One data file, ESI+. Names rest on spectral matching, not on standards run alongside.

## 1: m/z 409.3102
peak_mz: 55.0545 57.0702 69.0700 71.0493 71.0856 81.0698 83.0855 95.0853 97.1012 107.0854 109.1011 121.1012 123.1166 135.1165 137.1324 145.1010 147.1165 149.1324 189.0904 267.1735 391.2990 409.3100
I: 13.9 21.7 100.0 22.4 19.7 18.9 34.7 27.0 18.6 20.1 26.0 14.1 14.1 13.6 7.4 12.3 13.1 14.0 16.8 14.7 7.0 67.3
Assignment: Tentative composition C28H41O2+. Retention 0.2 min.
Peak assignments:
55.0545 C4H7+
57.0702 C4H9+
69.0700 C5H9+
71.0493 C4H7O+
71.0856 C5H11+
81.0698 C6H9+
83.0855 C6H11+
95.0853 C7H11+
97.1012 C7H13+
107.0854 C8H11+
109.1011 C8H13+
123.1166 C9H15+
135.1165 C10H15+
137.1324 C10H17+
145.1010 C11H13+
147.1165 C11H15+
149.1324 C11H17+
189.0904 C12H13O2+
267.1735 C19H23O+ (loss of C9H18O)
391.2990 C28H39O+ (loss of H2O)
409.3100 precursor

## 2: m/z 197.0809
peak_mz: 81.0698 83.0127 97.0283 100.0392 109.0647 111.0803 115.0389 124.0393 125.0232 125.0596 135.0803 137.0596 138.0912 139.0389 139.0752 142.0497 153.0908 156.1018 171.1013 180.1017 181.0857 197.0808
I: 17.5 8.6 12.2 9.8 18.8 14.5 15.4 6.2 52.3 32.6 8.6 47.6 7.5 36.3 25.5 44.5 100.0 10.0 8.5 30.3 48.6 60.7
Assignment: Composition C10H13O4+; not identified further. Retention 0.3 min.
Peak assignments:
81.0698 C6H9+ (loss of C4H4O4)
83.0127 C4H3O2+ (loss of C6H10O2)
97.0283 C5H5O2+ (loss of C5H8O2)
109.0647 C7H9O+ (loss of C3H4O3)
111.0803 C7H11O+ (loss of C3H2O3)
115.0389 C5H7O3+ (loss of C5H6O)
125.0232 C6H5O3+ (loss of C4H8O)
125.0596 C7H9O2+ (loss of C3H4O2)
135.0803 C9H11O+ (loss of CH2O3)
137.0596 C8H9O2+ (loss of C2H4O2)
139.0389 C7H7O3+ (loss of C3H6O)
139.0752 C8H11O2+ (loss of C2H2O2)
153.0908 C9H13O2+ (loss of CO2)
197.0808 precursor

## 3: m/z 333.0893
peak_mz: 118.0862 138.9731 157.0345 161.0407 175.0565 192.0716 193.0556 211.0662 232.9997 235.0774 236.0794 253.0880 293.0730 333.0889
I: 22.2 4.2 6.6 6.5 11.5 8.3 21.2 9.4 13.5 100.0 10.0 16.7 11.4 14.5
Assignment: No annotation. Retention 0.3 min.

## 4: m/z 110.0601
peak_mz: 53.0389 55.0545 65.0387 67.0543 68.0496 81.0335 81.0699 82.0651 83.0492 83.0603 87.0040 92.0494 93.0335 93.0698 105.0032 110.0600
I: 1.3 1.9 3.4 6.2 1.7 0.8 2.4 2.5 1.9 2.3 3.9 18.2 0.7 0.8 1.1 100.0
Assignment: Composition C6H8NO+; not identified further. Retention 0.3 min.
Peak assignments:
53.0389 C4H5+ (loss of C2H3NO)
55.0545 C4H7+ (loss of C2HNO)
65.0387 C5H5+ (loss of CH3NO)
67.0543 C5H7+ (loss of HNCO)
68.0496 C4H6N+ (loss of C2H2O)
81.0335 C5H5O+ (loss of CH3N)
82.0651 C5H8N+ (loss of CO)
83.0492 C5H7O+ (loss of HCN)
92.0494 C6H6N+ (loss of H2O)
93.0335 C6H5O+ (loss of NH3)
110.0600 precursor

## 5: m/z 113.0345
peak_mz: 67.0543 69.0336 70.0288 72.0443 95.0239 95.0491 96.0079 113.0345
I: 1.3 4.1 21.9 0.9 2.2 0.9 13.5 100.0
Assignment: [M+H]+, C4H4N2O2, c1cc(=O)[nH]c(=O)[nH]1, Uracil [level 2]. Class: Organoheterocyclic compounds > Diazines. Retention 0.3 min.
Peak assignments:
70.0288 C3H4NO+ (loss of HNCO)
95.0239 C4H3N2O+ (loss of H2O)
96.0079 C4H2NO2+ (loss of NH3)
113.0345 precursor

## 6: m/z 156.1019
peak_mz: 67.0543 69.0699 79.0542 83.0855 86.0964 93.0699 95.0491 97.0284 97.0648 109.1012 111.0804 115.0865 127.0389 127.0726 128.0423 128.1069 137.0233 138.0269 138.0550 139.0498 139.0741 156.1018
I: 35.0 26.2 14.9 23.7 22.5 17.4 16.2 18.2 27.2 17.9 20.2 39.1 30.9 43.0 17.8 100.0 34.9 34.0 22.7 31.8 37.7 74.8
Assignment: Composition C8H14NO2+; not identified further. Retention 0.3 min.
Peak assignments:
67.0543 C5H7+ (loss of C3H7NO2)
69.0699 C5H9+ (loss of C3H5NO2)
79.0542 C6H7+ (loss of C2H7NO2)
83.0855 C6H11+ (loss of C2H3NO2)
86.0964 C5H12N+ (loss of C3H2O2)
93.0699 C7H9+ (loss of CH5NO2)
95.0491 C6H7O+ (loss of C2H7NO)
97.0284 C5H5O2+ (loss of C3H9N)
97.0648 C6H9O+ (loss of C2H5NO)
111.0804 C7H11O+ (loss of CH3NO)
128.1069 C7H14NO+ (loss of CO)
156.1018 precursor
Chance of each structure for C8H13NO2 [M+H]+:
Bemegride, CCC1(C)CC(=O)NC(=O)C1 0.23
something else 0.77

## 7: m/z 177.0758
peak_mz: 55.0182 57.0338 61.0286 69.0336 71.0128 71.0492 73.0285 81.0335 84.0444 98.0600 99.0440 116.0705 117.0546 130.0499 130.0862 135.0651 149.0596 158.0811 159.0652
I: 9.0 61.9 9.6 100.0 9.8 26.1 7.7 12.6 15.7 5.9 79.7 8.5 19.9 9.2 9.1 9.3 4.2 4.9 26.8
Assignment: Composition C7H13O5+; not identified further. Retention 0.4 min.
Peak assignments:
55.0182 C3H3O+ (loss of C4H10O4)
57.0338 C3H5O+ (loss of C4H8O4)
61.0286 C2H5O2+ (loss of C5H8O3)
69.0336 C4H5O+ (loss of C3H8O4)
71.0128 C3H3O2+ (loss of C4H10O3)
71.0492 C4H7O+ (loss of C3H6O4)
73.0285 C3H5O2+ (loss of C4H8O3)
81.0335 C5H5O+ (loss of C2H8O4)
99.0440 C5H7O2+ (loss of C2H6O3)
117.0546 C5H9O3+ (loss of C2H4O2)
135.0651 C5H11O4+ (loss of C2H2O)
159.0652 C7H11O4+ (loss of H2O)

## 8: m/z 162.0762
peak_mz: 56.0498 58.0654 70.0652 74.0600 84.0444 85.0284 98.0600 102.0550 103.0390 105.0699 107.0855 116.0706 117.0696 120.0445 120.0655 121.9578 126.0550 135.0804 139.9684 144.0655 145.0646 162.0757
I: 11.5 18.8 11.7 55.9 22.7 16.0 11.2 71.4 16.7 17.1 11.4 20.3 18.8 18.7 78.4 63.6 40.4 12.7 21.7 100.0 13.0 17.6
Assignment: Likely formula C6H11NO4 ([M+H]+, ion C6H12NO4+). Retention 0.4 min.
Peak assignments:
56.0498 C3H6N+ (loss of C3H6O4)
58.0654 C3H8N+ (loss of C3H4O4)
70.0652 C4H8N+ (loss of C2H4O4)
74.0600 C3H8NO+ (loss of C3H4O3)
84.0444 C4H6NO+ (loss of C2H6O3)
85.0284 C4H5O2+ (loss of C2H7NO2)
98.0600 C5H8NO+ (loss of CH2O2 + H2O)
102.0550 C4H8NO2+ (loss of C2H4O2)
103.0390 C4H7O3+ (loss of C2H5NO)
116.0706 C5H10NO2+ (loss of CH2O2)
120.0655 C4H10NO3+ (loss of C2H2O)
126.0550 C6H8NO2+ (loss of 2 H2O)
144.0655 C6H10NO3+ (loss of H2O)
162.0757 precursor

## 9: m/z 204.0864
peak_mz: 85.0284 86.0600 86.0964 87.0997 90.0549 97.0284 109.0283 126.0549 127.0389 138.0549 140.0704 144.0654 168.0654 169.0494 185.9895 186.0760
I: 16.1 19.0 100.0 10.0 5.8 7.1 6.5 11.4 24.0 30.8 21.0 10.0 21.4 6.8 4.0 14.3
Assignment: Likely formula C8H13NO5 ([M+H]+, ion C8H14NO5+). Retention 0.4 min.
Peak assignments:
85.0284 C4H5O2+ (loss of C4H9NO3)
86.0600 C4H8NO+ (loss of C4H6O4)
86.0964 C5H12N+ (loss of C3H2O5)
90.0549 C3H8NO2+ (loss of C5H6O3)
97.0284 C5H5O2+ (loss of C3H9NO3)
109.0283 C6H5O2+ (loss of C2H9NO3)
126.0549 C6H8NO2+ (loss of C2H6O3)
127.0389 C6H7O3+ (loss of C2H7NO2)
138.0549 C7H8NO2+ (loss of CH6O3)
140.0704 C7H10NO2+ (loss of CH2O2 + H2O)
144.0654 C6H10NO3+ (loss of C2H4O2)
168.0654 C8H10NO3+ (loss of 2 H2O)
169.0494 C8H9O4+ (loss of H2O + NH3)
186.0760 C8H12NO4+ (loss of H2O)

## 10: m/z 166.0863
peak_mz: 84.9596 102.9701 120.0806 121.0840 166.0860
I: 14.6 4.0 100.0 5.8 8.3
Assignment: Composition C9H12NO2+; not identified further. Retention 0.4 min.
Peak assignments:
120.0806 C8H10N+ (loss of CH2O2)
166.0860 precursor

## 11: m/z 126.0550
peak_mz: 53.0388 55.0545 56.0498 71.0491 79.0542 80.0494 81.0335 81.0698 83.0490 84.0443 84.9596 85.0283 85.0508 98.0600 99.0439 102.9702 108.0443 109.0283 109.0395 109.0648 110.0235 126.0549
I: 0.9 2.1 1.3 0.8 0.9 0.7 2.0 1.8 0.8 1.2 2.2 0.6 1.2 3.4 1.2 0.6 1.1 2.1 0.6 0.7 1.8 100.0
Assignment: Composition C6H8NO2+; not identified further. Retention 0.5 min.
Peak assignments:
53.0388 C4H5+ (loss of C2H3NO2)
55.0545 C4H7+ (loss of C2HNO2)
56.0498 C3H6N+ (loss of C3H2O2)
71.0491 C4H7O+ (loss of C2HNO)
80.0494 C5H6N+ (loss of CH2O2)
81.0335 C5H5O+ (loss of CH3NO)
83.0490 C5H7O+ (loss of HNCO)
84.0443 C4H6NO+ (loss of C2H2O)
85.0283 C4H5O2+ (loss of C2H3N)
98.0600 C5H8NO+ (loss of CO)
99.0439 C5H7O2+ (loss of HCN)
108.0443 C6H6NO+ (loss of H2O)
109.0283 C6H5O2+ (loss of NH3)
110.0235 C5H4NO2+ (loss of CH4)
126.0549 precursor

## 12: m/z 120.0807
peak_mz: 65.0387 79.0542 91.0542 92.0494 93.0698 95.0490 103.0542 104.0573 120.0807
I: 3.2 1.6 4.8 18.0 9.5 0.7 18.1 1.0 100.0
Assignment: Composition C8H10N+; not identified further. Retention 0.5 min.
Peak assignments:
65.0387 C5H5+ (loss of C3H5N)
79.0542 C6H7+ (loss of C2H3N)
91.0542 C7H7+ (loss of CH3N)
92.0494 C6H6N+ (loss of C2H4)
93.0698 C7H9+ (loss of HCN)
103.0542 C8H7+ (loss of NH3)
120.0807 precursor

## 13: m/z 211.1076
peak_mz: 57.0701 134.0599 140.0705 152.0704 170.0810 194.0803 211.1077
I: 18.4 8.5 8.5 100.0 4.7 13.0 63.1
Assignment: Composition C10H15N2O3+; not identified further. Retention 0.5 min.
Peak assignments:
57.0701 C4H9+ (loss of C6H6N2O3)
134.0599 C8H8NO+ (loss of C2H7NO2)
140.0705 C7H10NO2+ (loss of C3H5NO)
152.0704 C8H10NO2+ (loss of C2H5NO)
170.0810 C8H12NO3+ (loss of C2H3N)
194.0803 C10H12NO3+ (loss of NH3)
211.1077 precursor
Chance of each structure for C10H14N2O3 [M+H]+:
CC(=O)NCc1c(CO)cnc(C)c1O 0.14
CC(=O)NCc1c(O)c(=O)cc(C)n1C 0.05
something else 0.81

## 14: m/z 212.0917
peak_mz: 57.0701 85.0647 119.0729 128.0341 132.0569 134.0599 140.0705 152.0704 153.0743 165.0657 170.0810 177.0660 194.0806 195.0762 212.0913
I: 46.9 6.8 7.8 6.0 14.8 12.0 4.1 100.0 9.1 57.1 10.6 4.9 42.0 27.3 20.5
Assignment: Composition C10H14NO4+; not identified further. Retention 0.5 min.
Peak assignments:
57.0701 C4H9+ (loss of C6H5NO4)
85.0647 C5H9O+ (loss of C5H5NO3)
128.0341 C5H6NO3+ (loss of C5H8O)
132.0569 C9H8O+•
134.0599 C8H8NO+ (loss of C2H6O3)
140.0705 C7H10NO2+ (loss of C3H4O2)
152.0704 C8H10NO2+ (loss of C2H4O2)
170.0810 C8H12NO3+ (loss of C2H2O)
194.0806 C10H12NO3+ (loss of H2O)
212.0913 precursor

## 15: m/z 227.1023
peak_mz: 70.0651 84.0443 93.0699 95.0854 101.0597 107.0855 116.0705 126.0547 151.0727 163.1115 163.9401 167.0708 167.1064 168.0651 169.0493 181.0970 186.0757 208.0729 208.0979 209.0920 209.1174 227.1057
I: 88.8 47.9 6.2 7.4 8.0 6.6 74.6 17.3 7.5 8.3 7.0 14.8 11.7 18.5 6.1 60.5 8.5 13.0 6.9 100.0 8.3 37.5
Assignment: Likely formula C10H14N2O4 ([M+H]+, ion C10H15N2O4+). Likely class: Carboxylic acids and derivatives. Retention 0.5 min.
Peak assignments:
70.0651 C4H8N+ (loss of C6H7NO4)
84.0443 C4H6NO+ (loss of C6H9NO3)
93.0699 C7H9+ (loss of C3H6N2O4)
95.0854 C7H11+ (loss of C3H4N2O4)
101.0597 C5H9O2+ (loss of C5H6N2O2)
107.0855 C8H11+ (loss of C2H4N2O4)
116.0705 C5H10NO2+ (loss of C5H5NO2)
126.0547 C6H8NO2+ (loss of C4H7NO2)
167.0708 C9H11O3+ (loss of CH4N2O)
168.0651 C8H10NO3+ (loss of C2H5NO)
169.0493 C8H9O4+ (loss of C2H6N2)
181.0970 C9H13N2O2+ (loss of CH2O2)
186.0757 C8H12NO4+ (loss of C2H3N)
209.0920 C10H13N2O3+ (loss of H2O)
Chance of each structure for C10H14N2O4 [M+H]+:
PyroGlu-Pro, O=C1CCC(C(=O)N2CCCC2C(=O)O)N1 0.10
Cyclo(Pro-Glu), O=C(O)CCC1NC(=O)C2CCCN2C1=O 0.04
something else 0.86

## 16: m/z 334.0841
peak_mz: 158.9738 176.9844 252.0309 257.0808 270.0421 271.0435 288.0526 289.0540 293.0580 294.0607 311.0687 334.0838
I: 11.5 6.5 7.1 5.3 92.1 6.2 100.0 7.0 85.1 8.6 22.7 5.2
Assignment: No annotation. Retention 0.5 min.

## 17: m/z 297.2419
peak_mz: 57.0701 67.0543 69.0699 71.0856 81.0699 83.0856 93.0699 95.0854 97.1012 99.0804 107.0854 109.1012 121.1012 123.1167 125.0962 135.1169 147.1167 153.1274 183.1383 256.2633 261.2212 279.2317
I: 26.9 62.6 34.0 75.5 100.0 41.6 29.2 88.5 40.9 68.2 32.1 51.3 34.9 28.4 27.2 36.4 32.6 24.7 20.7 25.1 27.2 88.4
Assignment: Composition C18H33O3+; not identified further. Retention 0.6 min.
Peak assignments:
57.0701 C4H9+
67.0543 C5H7+
69.0699 C5H9+
71.0856 C5H11+
81.0699 C6H9+
83.0856 C6H11+
93.0699 C7H9+
95.0854 C7H11+
97.1012 C7H13+
99.0804 C6H11O+ (loss of C12H22O2)
107.0854 C8H11+ (loss of C10H22O3)
109.1012 C8H13+ (loss of C10H20O3)
123.1167 C9H15+ (loss of C9H18O3)
125.0962 C8H13O+ (loss of C10H20O2)
135.1169 C10H15+ (loss of C8H18O3)
147.1167 C11H15+ (loss of C7H18O3)
153.1274 C10H17O+ (loss of C8H16O2)
183.1383 C11H19O2+ (loss of C7H14O)
261.2212 C18H29O+ (loss of 2 H2O)
279.2317 C18H31O2+ (loss of H2O)

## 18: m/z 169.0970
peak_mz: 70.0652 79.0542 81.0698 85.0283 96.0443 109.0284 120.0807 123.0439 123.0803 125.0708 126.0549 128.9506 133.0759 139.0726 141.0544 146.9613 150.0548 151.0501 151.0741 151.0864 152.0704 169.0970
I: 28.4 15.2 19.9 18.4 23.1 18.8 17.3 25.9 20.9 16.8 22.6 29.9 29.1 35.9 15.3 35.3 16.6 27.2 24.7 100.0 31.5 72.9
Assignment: Composition C8H13N2O2+; not identified further. Retention 0.6 min.
Peak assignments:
70.0652 C4H8N+ (loss of C4H5NO2)
79.0542 C6H7+ (loss of C2H6N2O2)
81.0698 C6H9+ (loss of C2H4N2O2)
85.0283 C4H5O2+ (loss of C4H8N2)
96.0443 C5H6NO+ (loss of C3H7NO)
109.0284 C6H5O2+ (loss of C2H8N2)
123.0439 C7H7O2+ (loss of CH6N2)
125.0708 C6H9N2O+ (loss of C2H4O)
126.0549 C6H8NO2+ (loss of C2H5N)
133.0759 C8H9N2+ (loss of 2 H2O)
151.0864 C8H11N2O+ (loss of H2O)
152.0704 C8H10NO2+ (loss of NH3)
169.0970 precursor

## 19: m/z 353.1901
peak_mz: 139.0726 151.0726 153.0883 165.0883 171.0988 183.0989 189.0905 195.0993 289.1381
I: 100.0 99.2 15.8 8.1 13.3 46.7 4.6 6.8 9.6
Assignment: Unknown. Retention 0.6 min.

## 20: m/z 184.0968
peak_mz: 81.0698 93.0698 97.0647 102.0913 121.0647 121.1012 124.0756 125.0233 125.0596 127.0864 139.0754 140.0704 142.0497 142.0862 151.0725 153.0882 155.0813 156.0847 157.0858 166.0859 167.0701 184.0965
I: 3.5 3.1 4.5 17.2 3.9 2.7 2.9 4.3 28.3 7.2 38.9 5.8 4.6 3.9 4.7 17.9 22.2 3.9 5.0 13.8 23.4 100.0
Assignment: Composition C9H14NO3+; not identified further. Retention 0.6 min.
Peak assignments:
81.0698 C6H9+ (loss of C3H5NO3)
93.0698 C7H9+ (loss of C2H5NO3)
97.0647 C6H9O+ (loss of C3H5NO2)
102.0913 C5H12NO+ (loss of C4H2O2)
121.0647 C8H9O+ (loss of CH5NO2)
124.0756 C7H10NO+ (loss of C2H4O2)
125.0233 C6H5O3+ (loss of C3H9N)
125.0596 C7H9O2+ (loss of C2H5NO)
139.0754 C8H11O2+ (loss of CH3NO)
140.0704 C7H10NO2+ (loss of C2H4O)
142.0497 C6H8NO3+ (loss of C3H6)
142.0862 C7H12NO2+ (loss of C2H2O)
166.0859 C9H12NO2+ (loss of H2O)
167.0701 C9H11O3+ (loss of NH3)
184.0965 precursor

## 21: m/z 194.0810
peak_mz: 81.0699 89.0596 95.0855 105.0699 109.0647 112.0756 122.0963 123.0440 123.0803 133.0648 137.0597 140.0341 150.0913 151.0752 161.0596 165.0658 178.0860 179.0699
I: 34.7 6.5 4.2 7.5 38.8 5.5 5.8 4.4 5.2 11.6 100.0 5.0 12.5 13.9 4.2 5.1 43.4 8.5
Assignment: Composition C10H12NO3+; not identified further. Retention 0.6 min.
Peak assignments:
81.0699 C6H9+ (loss of C4H3NO3)
89.0596 C4H9O2+ (loss of C6H3NO)
95.0855 C7H11+ (loss of C3HNO3)
105.0699 C8H9+ (loss of C2H3NO3)
109.0647 C7H9O+ (loss of C3H3NO2)
112.0756 C6H10NO+ (loss of C4H2O2)
122.0963 C8H12N+ (loss of C2O3)
123.0440 C7H7O2+ (loss of C3H5NO)
123.0803 C8H11O+ (loss of C2HNO2)
133.0648 C9H9O+ (loss of CH3NO2)
137.0597 C8H9O2+ (loss of C2H3NO)
140.0341 C6H6NO3+ (loss of C4H6)
150.0913 C9H12NO+ (loss of CO2)
151.0752 C9H11O2+ (loss of HNCO)

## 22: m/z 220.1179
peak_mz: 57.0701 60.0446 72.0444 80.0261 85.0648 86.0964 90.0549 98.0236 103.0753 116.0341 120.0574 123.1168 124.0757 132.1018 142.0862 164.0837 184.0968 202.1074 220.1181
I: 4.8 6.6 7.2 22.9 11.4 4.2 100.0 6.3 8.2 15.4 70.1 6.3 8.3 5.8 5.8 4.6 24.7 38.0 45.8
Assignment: [M+H]+ of C9H17NO5. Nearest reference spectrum pantothenic acid, CC(C)(CO)C(O)C(=O)NCCC(=O)O; the fit is partial, so an isomer is as likely. (Organic oxygen compounds / Organooxygen compounds). Retention 0.6 min.
Peak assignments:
57.0701 C4H9+ (loss of C5H9NO5)
72.0444 C3H6NO+ (loss of C6H12O4)
85.0648 C5H9O+ (loss of C4H9NO4)
86.0964 C5H12N+ (loss of C4H6O5)
90.0549 C3H8NO2+ (loss of C6H10O3)
98.0236 C4H4NO2+ (loss of C5H14O3)
103.0753 C5H11O2+ (loss of C4H7NO3)
116.0341 C4H6NO3+ (loss of C5H12O2)
124.0757 C7H10NO+ (loss of C2H8O4)
142.0862 C7H12NO2+ (loss of C2H6O3)
184.0968 C9H14NO3+ (loss of 2 H2O)
202.1074 C9H16NO4+ (loss of H2O)
220.1181 precursor

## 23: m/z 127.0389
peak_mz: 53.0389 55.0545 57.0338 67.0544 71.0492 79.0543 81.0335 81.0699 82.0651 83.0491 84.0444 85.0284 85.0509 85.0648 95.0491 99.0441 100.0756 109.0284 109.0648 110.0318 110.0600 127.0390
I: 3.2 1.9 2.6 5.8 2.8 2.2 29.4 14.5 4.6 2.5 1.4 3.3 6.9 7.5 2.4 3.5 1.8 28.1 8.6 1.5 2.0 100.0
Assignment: Composition C6H7O3+; not identified further. Retention 0.6 min.
Peak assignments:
53.0389 C4H5+ (loss of C2H2O3)
55.0545 C4H7+ (loss of C2O3)
57.0338 C3H5O+ (loss of C3H2O2)
71.0492 C4H7O+ (loss of C2O2)
81.0335 C5H5O+ (loss of CH2O2)
83.0491 C5H7O+ (loss of CO2)
85.0284 C4H5O2+ (loss of C2H2O)
99.0441 C5H7O2+ (loss of CO)
109.0284 C6H5O2+ (loss of H2O)
127.0390 precursor

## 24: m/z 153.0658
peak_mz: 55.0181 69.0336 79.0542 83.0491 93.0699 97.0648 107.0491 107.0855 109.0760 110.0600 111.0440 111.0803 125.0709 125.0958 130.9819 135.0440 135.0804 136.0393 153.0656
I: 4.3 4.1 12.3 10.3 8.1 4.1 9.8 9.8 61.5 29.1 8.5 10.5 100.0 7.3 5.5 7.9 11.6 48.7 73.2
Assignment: Likely formula C7H8N2O2 ([M+H]+, ion C7H9N2O2+). Retention 0.6 min.
Peak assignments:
55.0181 C3H3O+ (loss of C4H6N2O)
69.0336 C4H5O+ (loss of C3H4N2O)
79.0542 C6H7+ (loss of CH2N2O2)
83.0491 C5H7O+ (loss of C2H2N2O)
97.0648 C6H9O+ (loss of CN2O)
109.0760 C6H9N2+ (loss of CO2)
110.0600 C6H8NO+ (loss of HNCO)
111.0440 C6H7O2+ (loss of CH2N2)
125.0709 C6H9N2O+ (loss of CO)
136.0393 C7H6NO2+ (loss of NH3)
153.0656 precursor

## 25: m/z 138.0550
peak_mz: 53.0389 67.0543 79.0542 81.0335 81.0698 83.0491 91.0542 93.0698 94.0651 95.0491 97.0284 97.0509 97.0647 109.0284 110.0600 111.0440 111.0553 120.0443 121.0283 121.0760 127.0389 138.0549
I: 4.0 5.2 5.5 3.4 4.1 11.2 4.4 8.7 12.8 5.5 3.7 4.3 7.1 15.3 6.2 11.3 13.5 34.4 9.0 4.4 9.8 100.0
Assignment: Composition C7H8NO2+; not identified further. Retention 0.6 min.
Peak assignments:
53.0389 C4H5+ (loss of C3H3NO2)
67.0543 C5H7+ (loss of C2HNO2)
79.0542 C6H7+ (loss of CHNO2)
81.0335 C5H5O+ (loss of C2H3NO)
83.0491 C5H7O+ (loss of C2HNO)
94.0651 C6H8N+ (loss of CO2)
95.0491 C6H7O+ (loss of HNCO)
97.0284 C5H5O2+ (loss of C2H3N)
109.0284 C6H5O2+ (loss of CH3N)
110.0600 C6H8NO+ (loss of CO)
111.0440 C6H7O2+ (loss of HCN)
120.0443 C7H6NO+ (loss of H2O)
121.0283 C7H5O2+ (loss of NH3)
138.0549 precursor

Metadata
Source: Alternaria
MS platform: Q Exactive
Run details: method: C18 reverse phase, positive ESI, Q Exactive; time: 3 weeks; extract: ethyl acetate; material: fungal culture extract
Data set: Chemical and Genetic Fungal Diversity
Keywords: LCMS, ALTERNARIA
